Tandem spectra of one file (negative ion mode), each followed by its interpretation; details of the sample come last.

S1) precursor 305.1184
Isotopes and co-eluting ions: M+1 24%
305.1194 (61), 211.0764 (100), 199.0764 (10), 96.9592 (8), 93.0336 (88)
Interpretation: Composition C20H17O3-; not identified further. (p = 0.99). Retention 3.3 min.
Peak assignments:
199.0764 C13H11O2- loss of C7H6O
211.0764 C14H11O2- loss of C6H6O
305.1194 C20H17O3- (precursor)

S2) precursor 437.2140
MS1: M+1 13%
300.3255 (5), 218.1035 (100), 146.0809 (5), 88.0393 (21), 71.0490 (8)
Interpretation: Composition C18H33N2O10-; not identified further. (p = 1.00). Retention 6.3 min.
Peak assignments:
218.1035 C9H16NO5-

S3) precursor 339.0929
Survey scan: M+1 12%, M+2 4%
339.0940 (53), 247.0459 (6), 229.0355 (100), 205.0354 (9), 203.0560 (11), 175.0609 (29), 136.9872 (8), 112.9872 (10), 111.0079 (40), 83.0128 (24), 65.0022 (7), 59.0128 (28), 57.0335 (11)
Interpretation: Likely formula C12H20O11 ([M-H]-, ion C12H19O11-). Likely class: Carboxylic acids and derivatives. (p = 0.98). Retention 6.5 min.
Peak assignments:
175.0609 C7H11O5- loss of C5H8O6
203.0560 C8H11O6- loss of C4H8O5
205.0354 C7H9O7- loss of C5H10O4
229.0355 C9H9O7- loss of C3H10O4
247.0459 C9H11O8- loss of C3H8O3
339.0940 C12H19O11- (precursor)
Possible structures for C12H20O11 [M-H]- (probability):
O=C(CC(O)(CC(=O)OCC(O)CO)C(=O)O)OCC(O)CO, p=31%
O=C(O)CC(O)(CC(=O)OCC(O)CO)C(=O)OCC(O)CO, p=14%
not listed, p=55%

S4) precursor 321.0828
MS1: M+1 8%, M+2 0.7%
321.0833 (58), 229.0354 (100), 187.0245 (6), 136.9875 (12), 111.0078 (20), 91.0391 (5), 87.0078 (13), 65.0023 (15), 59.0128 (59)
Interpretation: Composition C12H17O10-; not identified further. This ion alone may not settle the call. (p = 0.92). Retention 6.6 min.
Peak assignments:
187.0245 C7H7O6- loss of C5H10O4
229.0354 C9H9O7- loss of C3H8O3
321.0833 C12H17O10- (precursor)

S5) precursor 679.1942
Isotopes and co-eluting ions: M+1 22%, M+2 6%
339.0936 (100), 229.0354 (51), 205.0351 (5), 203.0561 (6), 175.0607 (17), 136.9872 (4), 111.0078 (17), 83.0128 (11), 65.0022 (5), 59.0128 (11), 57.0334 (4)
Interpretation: Composition C24H39O22-; not identified further. This ion alone may not settle the call. (p = 0.94). Retention 6.8 min.
Peak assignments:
203.0561 C8H11O6-
205.0351 C7H9O7-
229.0354 C9H9O7-
339.0936 C12H19O11-

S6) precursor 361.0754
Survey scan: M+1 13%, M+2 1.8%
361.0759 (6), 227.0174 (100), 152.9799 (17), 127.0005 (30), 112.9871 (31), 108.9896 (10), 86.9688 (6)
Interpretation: Likely formula C12H20O11 ([M+Na-2H]-, ion C12H18NaO11-). This ion alone may not settle the call. (p = 0.91). Retention 7.1 min.
Peak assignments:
227.0174 C7H8NaO7- loss of C5H10O4
361.0759 C12H18NaO11- (precursor)

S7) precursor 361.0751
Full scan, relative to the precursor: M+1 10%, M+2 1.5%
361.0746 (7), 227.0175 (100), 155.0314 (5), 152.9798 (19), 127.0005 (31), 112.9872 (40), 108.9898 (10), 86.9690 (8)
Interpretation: Likely formula C12H20O11 ([M+Na-2H]-, ion C12H18NaO11-). Likely class: Carboxylic acids and derivatives. This ion alone may not settle the call. (p = 0.91). Retention 7.3 min.
Peak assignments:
227.0175 C7H8NaO7- loss of C5H10O4
361.0746 C12H18NaO11- (precursor)

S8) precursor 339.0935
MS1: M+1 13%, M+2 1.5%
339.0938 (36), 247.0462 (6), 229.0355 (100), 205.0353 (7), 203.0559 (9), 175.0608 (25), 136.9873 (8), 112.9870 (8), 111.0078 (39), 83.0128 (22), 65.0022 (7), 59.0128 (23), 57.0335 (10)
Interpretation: Likely formula C12H20O11 ([M-H]-, ion C12H19O11-). (p = 0.98). Retention 7.7 min.
Peak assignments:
175.0608 C7H11O5- loss of C5H8O6
203.0559 C8H11O6- loss of C4H8O5
205.0353 C7H9O7- loss of C5H10O4
229.0355 C9H9O7- loss of C3H10O4
247.0462 C9H11O8- loss of C3H8O3
339.0938 C12H19O11- (precursor)
Possible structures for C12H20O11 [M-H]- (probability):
O=C(CC(O)(CC(=O)OCC(O)CO)C(=O)O)OCC(O)CO, p=31%
O=C(O)CC(O)(CC(=O)OCC(O)CO)C(=O)OCC(O)CO, p=14%
not listed, p=55%

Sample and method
Source: Homo sapiens
Mass spectrometer: Thermo Q Exactive HF hybrid Orbitrap
Run details: time: infancy; material: feces; clinical group: not peanut allergic (tolerant); chromatography: HILIC; SeQuant ZIC-pHILIC (150 x 2.1 mm,5um); allergic infant: Tolerant infant
Data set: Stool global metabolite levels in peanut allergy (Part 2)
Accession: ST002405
